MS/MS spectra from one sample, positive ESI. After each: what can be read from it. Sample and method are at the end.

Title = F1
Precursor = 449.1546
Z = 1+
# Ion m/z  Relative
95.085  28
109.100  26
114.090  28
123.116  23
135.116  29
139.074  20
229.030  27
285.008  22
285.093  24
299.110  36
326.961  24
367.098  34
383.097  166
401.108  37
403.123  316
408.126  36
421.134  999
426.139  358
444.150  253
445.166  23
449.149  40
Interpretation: No confident match or formula. Elutes at 9.4 min.

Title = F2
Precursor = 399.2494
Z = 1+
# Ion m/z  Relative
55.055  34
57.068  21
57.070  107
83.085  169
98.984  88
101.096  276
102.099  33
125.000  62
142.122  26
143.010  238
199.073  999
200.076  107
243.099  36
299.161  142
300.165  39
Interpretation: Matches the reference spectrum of Tri(butoxyethyl)phosphate. Formula C18H39O7P, ion [M+H]+, structure CCCCOCCOP(=O)(OCCOCCCC)OCCOCCCC. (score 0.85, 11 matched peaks). Elutes at 9.6 min.
Peak formulas, by exact mass: m/z 57.070 C4H9+ | m/z 83.085 C6H11+ | m/z 98.984 H4O4P+ | m/z 101.096 C6H13O+ | m/z 125.000 C2H6O4P+ | m/z 143.010 C2H8O5P+ | m/z 199.073 C6H16O5P+ | m/z 243.099 C8H20O6P+ | m/z 299.161 C12H28O6P+

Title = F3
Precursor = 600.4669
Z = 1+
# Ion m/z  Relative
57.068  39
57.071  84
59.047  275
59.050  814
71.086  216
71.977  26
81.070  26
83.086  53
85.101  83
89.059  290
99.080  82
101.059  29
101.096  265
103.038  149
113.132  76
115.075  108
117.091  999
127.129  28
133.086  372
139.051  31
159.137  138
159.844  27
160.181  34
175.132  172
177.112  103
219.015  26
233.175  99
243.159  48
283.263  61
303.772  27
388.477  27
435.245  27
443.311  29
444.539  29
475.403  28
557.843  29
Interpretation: Ion C30H66NO10+, likely [M+NH4]+ of C30H62O10; structure open. Class: Organooxygen compounds. Elutes at 9.7 min.
Peak formulas, by exact mass: m/z 57.071 C4H9+ | m/z 59.050 C3H7O+ | m/z 71.086 C5H11+ | m/z 83.086 C6H11+ | m/z 85.101 C6H13+ | m/z 89.059 C4H9O2+ | m/z 99.080 C6H11O+ | m/z 101.096 C6H13O+ | m/z 103.038 C4H7O3+ | m/z 113.132 C8H17+ | m/z 115.075 C6H11O2+ | m/z 117.091 C6H13O2+ | m/z 133.086 C6H13O3+ | m/z 159.137 C9H19O2+ | m/z 175.132 C9H19O3+ | m/z 177.112 C8H17O4+ | m/z 243.159 C13H23O4+ | m/z 283.263 C18H35O2+

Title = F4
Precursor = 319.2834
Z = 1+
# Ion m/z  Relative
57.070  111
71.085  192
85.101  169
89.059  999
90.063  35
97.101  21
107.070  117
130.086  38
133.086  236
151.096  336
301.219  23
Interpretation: Triethylene Glycol Monododecyl Ether, C18H38O4, [M+H]+, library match (level 2). SMILES CCCCCCCCCCCCOCCOCCOCCO Branching and double-bond position are not determined by this spectrum. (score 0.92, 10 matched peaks). Elutes at 9.7 min.
Peak formulas, by exact mass: m/z 57.070 C4H9+ | m/z 71.085 C5H11+ | m/z 85.101 C6H13+ | m/z 97.101 C7H13+ | m/z 107.070 C4H11O3+ | m/z 151.096 C6H15O4+

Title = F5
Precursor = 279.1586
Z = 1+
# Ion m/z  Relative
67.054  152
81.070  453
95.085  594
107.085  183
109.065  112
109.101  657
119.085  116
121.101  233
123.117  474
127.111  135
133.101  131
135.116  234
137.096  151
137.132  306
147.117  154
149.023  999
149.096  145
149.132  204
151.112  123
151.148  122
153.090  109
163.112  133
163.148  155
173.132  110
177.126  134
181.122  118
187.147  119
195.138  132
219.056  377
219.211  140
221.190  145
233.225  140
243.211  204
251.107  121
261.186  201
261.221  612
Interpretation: Ion C16H23O4+, likely [M+H]+ of C16H22O4; structure open. Elutes at 9.8 min.
Possible structures for C16H22O4 [M+H]+ (probability): Dibutyl phthalate, CCCCOC(=O)c1ccccc1C(=O)OCCCC 27% | Diisobutyl phthalate, CC(C)COC(=O)c1ccccc1C(=O)OCC(C)C 5% | MEHP, CCCCC(CC)COC(=O)c1ccccc1C(=O)O 4% | other 64%
Peak formulas, by exact mass: m/z 67.054 C5H7+ | m/z 81.070 C6H9+ | m/z 95.085 C7H11+ | m/z 107.085 C8H11+ | m/z 109.065 C7H9O+ | m/z 109.101 C8H13+ | m/z 119.085 C9H11+ | m/z 121.101 C9H13+ | m/z 123.117 C9H15+ | m/z 127.111 C8H15O+ | m/z 133.101 C10H13+ | m/z 135.116 C10H15+ | m/z 137.096 C9H13O+ | m/z 137.132 C10H17+ | m/z 147.117 C11H15+ | m/z 149.023 C8H5O3+ | m/z 149.096 C10H13O+ | m/z 149.132 C11H17+ | m/z 151.112 C10H15O+ | m/z 151.148 C11H19+ | m/z 153.090 C9H13O2+ | m/z 163.112 C11H15O+ | m/z 163.148 C12H19+ | m/z 173.132 C13H17+ | m/z 177.126 C12H17O+ | m/z 181.122 C11H17O2+ | m/z 187.147 C14H19+ | m/z 195.138 C12H19O2+

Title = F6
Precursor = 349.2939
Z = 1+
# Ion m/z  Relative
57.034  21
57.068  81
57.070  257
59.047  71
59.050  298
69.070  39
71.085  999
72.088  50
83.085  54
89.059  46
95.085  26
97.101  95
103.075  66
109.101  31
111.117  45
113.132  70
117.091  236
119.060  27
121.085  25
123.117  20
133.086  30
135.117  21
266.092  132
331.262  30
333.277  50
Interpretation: Ion C19H41O5+, likely [M+H]+ of C19H40O5; structure open. Class: Organooxygen compounds. Elutes at 9.8 min.
Peak formulas, by exact mass: m/z 57.070 C4H9+ | m/z 59.050 C3H7O+ | m/z 71.085 C5H11+ | m/z 83.085 C6H11+ | m/z 97.101 C7H13+ | m/z 103.075 C5H11O2+ | m/z 111.117 C8H15+ | m/z 113.132 C8H17+ | m/z 117.091 C6H13O2+

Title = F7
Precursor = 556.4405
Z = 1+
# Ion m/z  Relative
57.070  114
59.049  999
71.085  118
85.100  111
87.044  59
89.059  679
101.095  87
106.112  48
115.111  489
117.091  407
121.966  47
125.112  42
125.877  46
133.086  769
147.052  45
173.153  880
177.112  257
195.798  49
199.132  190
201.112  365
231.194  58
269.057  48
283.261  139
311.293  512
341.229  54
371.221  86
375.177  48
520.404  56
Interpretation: Ion C28H62NO9+, likely [M+NH4]+ of C28H58O9; structure open. Elutes at 9.8 min.
Possible structures for C28H58O9 [M+NH4]+ (probability): CCCCOCC(C)OCC(C)OCC(C)OCC(C)OCC(C)OCC(C)OCC(C)OCC(C)O 49% | CCCCOC(C)COC(C)COC(C)COC(C)COC(C)COC(C)COC(C)COC(C)CO 8% | other 43%
Peak formulas, by exact mass: m/z 57.070 C4H9+ | m/z 59.049 C3H7O+ | m/z 71.085 C5H11+ | m/z 85.100 C6H13+ | m/z 87.044 C4H7O2+ | m/z 89.059 C4H9O2+ | m/z 101.095 C6H13O+ | m/z 115.111 C7H15O+ | m/z 117.091 C6H13O2+ | m/z 133.086 C6H13O3+ | m/z 173.153 C10H21O2+ | m/z 177.112 C8H17O4+ | m/z 199.132 C11H19O3+ | m/z 201.112 C10H17O4+ | m/z 231.194 C13H27O3+

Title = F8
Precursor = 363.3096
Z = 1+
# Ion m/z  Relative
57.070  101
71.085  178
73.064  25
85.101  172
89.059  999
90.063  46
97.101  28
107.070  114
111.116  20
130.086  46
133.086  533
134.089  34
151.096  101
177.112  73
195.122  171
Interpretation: Formula C20H42O5, ion [M+H]+. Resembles 3,6,9,12-Tetraoxatetracosan-1-ol (C(COCCOCCO)OCCOCCCCCCCCCCCC) but not peak for peak; possibly an isomer. The spectrum does not place double bonds or branches. Elutes at 9.9 min.
Peak formulas, by exact mass: m/z 57.070 C4H9+ | m/z 71.085 C5H11+ | m/z 73.064 C4H9O+ | m/z 85.101 C6H13+ | m/z 97.101 C7H13+ | m/z 107.070 C4H11O3+ | m/z 111.116 C8H15+ | m/z 151.096 C6H15O4+ | m/z 195.122 C8H19O5+

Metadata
Source given for the study: environmental samples
MS platform: LTQ Orbitrap Elite
Sample: material: sea spray aerosol on filter
Project: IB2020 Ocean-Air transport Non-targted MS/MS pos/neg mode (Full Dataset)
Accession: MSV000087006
